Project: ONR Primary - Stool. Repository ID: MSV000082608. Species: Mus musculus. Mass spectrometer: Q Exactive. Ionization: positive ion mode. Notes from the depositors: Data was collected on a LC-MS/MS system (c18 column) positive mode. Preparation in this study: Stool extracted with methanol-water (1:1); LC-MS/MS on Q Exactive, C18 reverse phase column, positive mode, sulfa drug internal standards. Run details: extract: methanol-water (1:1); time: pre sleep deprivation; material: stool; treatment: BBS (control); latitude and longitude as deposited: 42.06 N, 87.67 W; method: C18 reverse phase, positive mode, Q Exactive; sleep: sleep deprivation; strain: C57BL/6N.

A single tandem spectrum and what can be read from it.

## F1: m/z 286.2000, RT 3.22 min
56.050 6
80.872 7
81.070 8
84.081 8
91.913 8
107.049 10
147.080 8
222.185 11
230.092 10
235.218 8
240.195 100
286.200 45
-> The ion is C15H28NO4+. Likely class: Carboxylic acids and derivatives. Confidence 0.97.
Peak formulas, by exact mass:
  m/z 56.050 C3H6N+
  m/z 81.070 C6H9+
  m/z 84.081 C5H10N+
  m/z 107.049 C7H7O+
  m/z 147.080 C10H11O+
  m/z 222.185 C14H24NO+ (CH2O2 + H2O lost)
  m/z 240.195 C14H26NO2+ (CH2O2 lost)
  m/z 286.200 precursor
